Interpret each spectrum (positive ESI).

Spectrum(Title="S1", SelectedIonMz=496.3401, ChargeState="1+", peaks=[(184.0736,100,"C5H15NO4P+"),(86.0952,16,"C5H12N+"),(185.0805,11,"C9H13O4+"),(124.9978,11),(160.0658,7),(193.0794,7),(98.9815,7),(186.0771,7,"C8H12NO4+"),(85.1001,6,"C6H13+"),(251.2363,6,"C17H31O+"),(372.2912,6),(98.9143,6),(185.0495,6),(48.0221,6),(151.9819,6),(313.2728,6,"C19H37O3+ loss of C5H14NO4P"),(438.1788,6),(494.2514,6),(437.1973,5),(168.0138,5),(259.1142,5),(436.1422,5)])
Assignment: Ion formula C24H51NO7P+; adduct and structure open. Class: Glycerophospholipids. Retention time: 399 s.

Spectrum(Title="S2", SelectedIonMz=479.1859, ChargeState="1+", peaks=[(138.0547,100,"C7H8NO2+"),(144.0651,60,"C6H10NO3+"),(186.0764,50,"C8H12NO4+"),(126.0553,32,"C6H8NO2+"),(168.0650,28,"C8H10NO3+"),(204.0836,27),(101.0729,12),(127.0480,11),(145.0680,11),(148.0609,11,"C5H10NO4+"),(98.0607,11,"C5H8NO+"),(197.1273,10,"C10H17N2O2+"),(139.0576,10),(110.0720,9),(173.0912,9,"C7H13N2O3+"),(211.0980,9,"C11H15O4+"),(214.1269,9),(88.0276,8),(102.0585,8),(86.0968,8,"C5H12N+"),(205.0900,8),(227.1109,8,"C8H19O7+")])
Assignment: Ion formula C19H31N2O12+; adduct and structure open. Retention time: 42 s.
Chance of each structure: (NAG)(NAM)-None, CC(=O)NC1C(OC2C(CO)OC(O)C(NC(C)=O)C2OC(C)C(=O)O)OC(CO)C(O)C1O as [M+H-H2O]+ 7%; (NAG)(anNAM)-None, CC(=O)NC1C(OC2C3COC(O3)C(NC(C)=O)C2OC(C)C(=O)O)OC(CO)C(O)C1O as [M+H]+ 6%; none of these 87%

Spectrum(Title="S3", SelectedIonMz=382.3111, ChargeState="1+", peaks=[(382.3098,100,"C26H40NO+ precursor"),(172.0749,50,"C11H10NO+"),(159.0668,12),(173.0806,6),(256.1689,6,"C17H22NO+ loss of C9H18"),(131.0287,5),(214.1262,5),(194.9981,5),(228.1404,5),(160.0505,4),(220.1138,4),(319.3710,4),(200.1475,4),(284.2543,4),(160.0694,4),(254.0511,4),(132.9975,4),(237.2911,4),(380.2957,4),(240.1320,4),(184.0762,3,"C12H10NO+ loss of C14H30"),(108.0769,3)])
Assignment: Ion formula C26H40NO+; adduct and structure open. Class: Quinolines and derivatives. Retention time: 527 s.

Spectrum(Title="S4", SelectedIonMz=764.5192, ChargeState="1+", peaks=[(184.0733,100,"C5H15NO4P+"),(623.5016,42),(185.0775,13),(627.5359,11,"C41H71O4+ loss of C2H4NO4P"),(407.3087,10),(624.5054,10),(382.2966,9,"C22H40NO4+"),(406.3233,9),(762.5901,8),(313.2778,8),(167.9781,8),(764.5116,8),(761.5917,7),(619.5274,7,"C39H71O5+ loss of C4H4NO3P"),(186.0753,6),(381.2928,6),(760.5796,5),(146.1018,5),(625.5151,5),(427.2453,5),(125.0037,5),(394.9872,5)])
Assignment: Ion formula C43H75NO8P+; adduct and structure open. Class: Glycerophospholipids. Retention time: 549 s.

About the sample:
Organism listed for the study: Homo sapiens
MS platform: maXis
Preparation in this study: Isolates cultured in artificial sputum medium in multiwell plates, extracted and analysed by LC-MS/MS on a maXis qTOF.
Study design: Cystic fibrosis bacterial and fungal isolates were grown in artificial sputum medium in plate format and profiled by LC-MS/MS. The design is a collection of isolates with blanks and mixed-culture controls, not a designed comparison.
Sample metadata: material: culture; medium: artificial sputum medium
Title: CF Strains ASM Media
Accession: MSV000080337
